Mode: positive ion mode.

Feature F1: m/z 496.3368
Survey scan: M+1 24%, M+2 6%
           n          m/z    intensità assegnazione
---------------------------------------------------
           1      104.106           54   C5H14NO+
           2      124.998            7   C2H6O4P+
           3      129.119            3
           4      141.064            4
           5      143.080            5
           6      155.079            4
           7      166.061            6 C5H13NO3P+
           8      184.071          100 C5H15NO4P+
           9      185.078            7
          10      494.560            3
Call: Fragments are those of a lysophosphatidylcholine. Mass fits LPC 16:0, C24H50NO7P, as [M+H]+. Eluted at 5.5 min. Energy setting: 37.

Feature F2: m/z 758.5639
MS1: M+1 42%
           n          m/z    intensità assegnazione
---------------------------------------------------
           1      104.105            2
           2      120.093            4
           3      124.999           14   C2H6O4P+
           4      128.068            2
           5      137.057            2
           6      148.073            1
           7      166.059            3
           8      167.074            2
           9      184.071          100 C5H15NO4P+
          10      520.857            2
Call: PC 34:2, C42H80NO8P, [M+H]+; phosphatidylcholine by its class-specific fragments. Eluted at 5.4 min. Energy setting: 58.

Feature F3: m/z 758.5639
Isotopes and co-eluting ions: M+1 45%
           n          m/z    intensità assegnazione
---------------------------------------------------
           1      104.106            8   C5H14NO+
           2      124.998           12   C2H6O4P+
           3      141.098            3
           4      184.071          100 C5H15NO4P+
           5      229.135            4
           6      256.981            2
           7      268.258            3
           8      323.157            2
           9      392.053            2
          10      493.207            3
Call: PC 34:2, C42H80NO8P, [M+H]+; phosphatidylcholine by its class-specific fragments. Only the total of carbons and double bonds is known. Eluted at 6.5 min. Energy setting: 58.

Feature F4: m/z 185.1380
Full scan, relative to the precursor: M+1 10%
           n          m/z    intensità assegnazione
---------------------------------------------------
           1      109.075            4 C6H9N2+ (loss of C2H8N2O)
           2      113.106            8 C6H13N2+ (loss of C2H4N2O)
           3      114.102           54 C5H12N3+ (loss of C3H5NO)
           4      115.085           12 C5H11N2O+ (loss of C3H6N2)
           5      118.064            3
           6      124.084            4
           7      127.085            4 C6H11N2O+ (loss of C2H6N2)
           8      142.096           28 C6H12N3O+ (loss of C2H5N)
           9      167.128            2 C8H15N4+ (loss of H2O)
          10      185.137          100 C8H17N4O+ precursor
Call: Best ion formula, uncertain: C8H17N4O+. (p = 0.54). Eluted at 6.2 min. Energy setting: 12.

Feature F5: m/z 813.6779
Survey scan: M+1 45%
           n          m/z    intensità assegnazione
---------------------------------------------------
           1      104.105            1
           2      124.998           19   C2H6O4P+
           3      166.059            3
           4      184.071          100 C5H15NO4P+
           5      185.075            6
           6      186.077            1
Call: Fragments are those of a sphingomyelin. Mass fits SM 42:2;O2, C47H93N2O6P, as [M+H]+. Eluted at 5.4 min. Energy setting: 63.

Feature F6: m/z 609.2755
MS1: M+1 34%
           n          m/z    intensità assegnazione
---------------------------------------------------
           1      126.053            7   C6H8NO2+
           2      143.079            8 C6H11N2O2+
           3      160.073            8
           4      168.062            7
           5      174.089           76  C11H12NO+
           6      195.063          100  C10H11O4+
           7      214.107            7
           8      236.127           12
           9      397.208            8 C23H29N2O4+
          10      448.188            9
Call: Reserpine, COC(=O)C1C2CC3c4[nH]c5cc(OC)ccc5c4CCN3CC2CC(OC(=O)c2cc(OC)c(OC)c(OC)c2)C1OC or a close isomer (C33H40N2O9, [M+H]+). (p = 0.94). Eluted at 5.4 min. Energy setting: 46.
Ranked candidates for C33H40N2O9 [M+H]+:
  Reserpine, COC(=O)C1C2CC3c4[nH]c5cc(OC)ccc5c4CCN3CC2CC(OC(=O)c2cc(OC)c(OC)c(OC)c2)C1OC: 44%
  Methoserpidine, COC(=O)C1C2CC3c4[nH]c5ccc(OC)cc5c4CCN3CC2CC(OC(=O)c2cc(OC)c(OC)c(OC)c2)C1OC: 9%
  other: 47%

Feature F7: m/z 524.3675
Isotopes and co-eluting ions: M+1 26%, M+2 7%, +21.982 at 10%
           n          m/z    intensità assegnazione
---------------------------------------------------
           1      104.106           66   C5H14NO+
           2      113.106            9
           3      124.998           22   C2H6O4P+
           4      141.102            9
           5      164.925            5
           6      166.058            8
           7      184.072          100 C5H15NO4P+
           8      238.108            7
           9      266.103            8
          10      522.597            6
Call: Fragments are those of a lysophosphatidylcholine. Mass fits LPC 18:0, C26H54NO7P, as [M+H]+. Eluted at 5.5 min. Energy setting: 39.

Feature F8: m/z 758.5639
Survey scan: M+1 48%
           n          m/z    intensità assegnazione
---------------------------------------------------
           1      104.108            3
           2      105.106            6
           3      115.083            3
           4      124.997           26
           5      143.082            5
           6      166.060            8 C5H13NO3P+
           7      184.071          100 C5H15NO4P+
           8      305.100            4
           9      387.165            3
          10      538.826            2
Call: Level 3: PC 34:2 | C42H80NO8P | [M+H]+. Eluted at 6.7 min. Energy setting: 58.

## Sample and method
Species: Homo sapiens
Mass spectrometer: Agilent 6550 QTOF
Material: follicular fluid
Method: HILIC positive mode
Sample: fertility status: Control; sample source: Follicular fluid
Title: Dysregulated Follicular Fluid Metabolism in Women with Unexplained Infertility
